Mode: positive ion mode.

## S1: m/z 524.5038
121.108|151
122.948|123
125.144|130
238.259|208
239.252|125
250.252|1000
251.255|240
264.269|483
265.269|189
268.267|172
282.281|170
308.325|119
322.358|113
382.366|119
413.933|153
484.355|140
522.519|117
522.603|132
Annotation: [M+H]+ of Cer 33:1;O2, C33H65NO3 (rule-based lipid annotation). Only the total of carbons and double bonds is known. RT 11.9 min.
Annotated peaks: 382.366 = C24H48NO2+ | 282.281 = C18H36NO+ | 264.269 = C18H34N+ | 250.252 = C17H32N+

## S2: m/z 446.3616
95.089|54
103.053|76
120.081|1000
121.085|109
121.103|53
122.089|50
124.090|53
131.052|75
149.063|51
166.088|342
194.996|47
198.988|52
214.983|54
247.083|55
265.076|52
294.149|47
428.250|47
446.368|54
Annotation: Ion C28H48NO3+, likely [M+H]+ of C28H47NO3; structure open. RT 9.8 min.
Annotated peaks: 446.368 = C28H48NO3+ precursor | 120.081 = C8H10N+ | 103.053 = C8H7+
Candidates for C28H47NO3 [M+H]+, with the chance of each: 2-(nonadecanoylamino)-3-phenylpropanoic acid, CCCCCCCCCCCCCCCCCCC(=O)NC(Cc1ccccc1)C(=O)O (in silico): 10% | methyl (2S)-2-(octadecanoylamino)-3-phenylpropanoate, CCCCCCCCCCCCCCCCCC(=O)NC(Cc1ccccc1)C(=O)OC (in silico): 9% | other: 81%

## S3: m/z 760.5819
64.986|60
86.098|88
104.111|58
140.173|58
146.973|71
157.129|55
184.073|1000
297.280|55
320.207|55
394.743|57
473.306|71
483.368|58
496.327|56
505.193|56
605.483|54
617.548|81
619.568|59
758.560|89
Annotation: Composition C42H83NO8P+; not identified further. RT 12.6 min.
Annotated peaks: 619.568 = C40H75O4+ | 617.548 = C40H73O4+ | 473.306 = C25H46O6P+ | 297.280 = C19H37O2+ | 184.073 = C5H15NO4P+ | 64.986 = HO4+

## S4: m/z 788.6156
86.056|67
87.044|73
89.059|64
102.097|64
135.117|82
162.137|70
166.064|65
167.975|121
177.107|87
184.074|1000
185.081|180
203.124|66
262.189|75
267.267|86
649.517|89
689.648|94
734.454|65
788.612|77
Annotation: Composition C44H87NO8P+; not identified further. RT 7.7 min.
Annotated peaks: 788.612 = C44H87NO8P+ precursor | 649.517 = C36H74O7P+ | 267.267 = C18H35O+ | 185.081 = C9H13O4+ | 184.074 = C5H15NO4P+ | 135.117 = C10H15+ | 87.044 = C4H7O2+

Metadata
Organism listed for the study: Homo sapiens
MS platform: maXis
Preparation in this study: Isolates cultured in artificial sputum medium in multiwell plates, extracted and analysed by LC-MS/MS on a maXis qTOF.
Medium: artificial sputum medium
Material: culture
Project: CF Strains ASM Media
Keywords: Cystic Fibrosis, isolates, pathogen
Repository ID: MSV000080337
